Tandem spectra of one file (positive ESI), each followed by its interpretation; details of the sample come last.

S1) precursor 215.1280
95.086(9) [C7H11+]
105.070(18) [C8H9+]
123.080(77) [C8H11O+ (C3H8O3 lost)]
133.065(6) [C9H9O+ (C2H10O3 lost)]
151.075(100) [C9H11O2+ (C2H8O2 lost)]
183.102(6) [C10H15O3+ (CH4O lost)]
Call: Ion formula C11H19O4+; adduct and structure open. Class: Fatty Acyls. RT 343 s.

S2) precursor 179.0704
79.054(25) [C6H7+]
81.070(37) [C6H9+ (C4H2O3 lost)]
91.054(28) [C7H7+ (C3H4O3 lost)]
95.086(31) [C7H11+ (C3O3 lost)]
105.034(17) [C7H5O+ (C3H6O2 lost)]
105.070(74) [C8H9+ (C2H2O3 lost)]
107.086(76) [C8H11+ (C2O3 lost)]
109.065(100) [C7H9O+ (C3H2O2 lost)]
111.081(8)
123.081(27) [C8H11O+ (C2O2 lost)]
133.065(43) [C9H9O+ (CH2O2 lost)]
133.101(15)
135.081(9) [C9H11O+ (CO2 lost)]
137.060(22) [C8H9O2+ (C2H2O lost)]
151.076(54) [C9H11O2+ (CO lost)]
161.060(12) [C10H9O2+ (H2O lost)]
161.097(11)
179.070(82) [C10H11O3+ precursor]
Call: Ion formula C10H11O3+; adduct and structure open. RT 489 s.

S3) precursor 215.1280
81.070(6) [C6H9+]
91.054(14) [C7H7+]
93.070(8) [C7H9+]
95.086(22) [C7H11+]
101.024(8) [C4H5O3+]
105.070(4) [C8H9+]
109.102(8) [C8H13+]
111.044(8) [C6H7O2+]
119.086(100) [C9H11+ (C2H8O4 lost)]
123.081(20) [C8H11O+ (C3H8O3 lost)]
137.096(92) [C9H13O+ (C2H6O3 lost)]
147.081(21) [C10H11O+ (CH8O3 lost)]
151.075(20) [C9H11O2+ (C2H8O2 lost)]
165.091(47) [C10H13O2+ (CH6O2 lost)]
183.102(6) [C10H15O3+ (CH4O lost)]
197.117(9) [C11H17O3+ (H2O lost)]
201.112(38) [C10H17O4+ (CH2 lost)]
215.127(4) [C11H19O4+ precursor]
Call: Ion formula C11H19O4+; adduct and structure open. RT 423 s.

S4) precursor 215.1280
81.070(7) [C6H9+]
91.054(16) [C7H7+]
93.070(5) [C7H9+]
105.070(11) [C8H9+]
107.086(12) [C8H11+]
109.101(23) [C8H13+]
119.086(4)
123.117(5) [C9H15+ (C2H4O4 lost)]
133.101(100) [C10H13+ (CH6O4 lost)]
143.086(6)
151.112(49) [C10H15O+ (CH2O2 + H2O lost)]
161.096(17)
179.107(8)
197.117(10)
215.128(85) [C11H19O4+ precursor]
Call: Formula C11H18O4, ion [M+H]+. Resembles 2-Undecenedioic acid (O=C(O)C=CCCCCCCCC(=O)O) but not peak for peak; possibly an isomer. RT 364 s.

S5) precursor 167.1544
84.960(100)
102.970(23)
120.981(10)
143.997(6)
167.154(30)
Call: Not annotated. RT 450 s.

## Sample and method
Source given for the study: environmental samples
MS platform: Q Exactive
Study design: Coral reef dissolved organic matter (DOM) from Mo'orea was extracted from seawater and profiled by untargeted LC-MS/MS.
Method: Q Exactive LC-MS/MS, PPL extract
Material: seawater DOM (PPL extract)
Setting: coral reef, Mo'orea
Project: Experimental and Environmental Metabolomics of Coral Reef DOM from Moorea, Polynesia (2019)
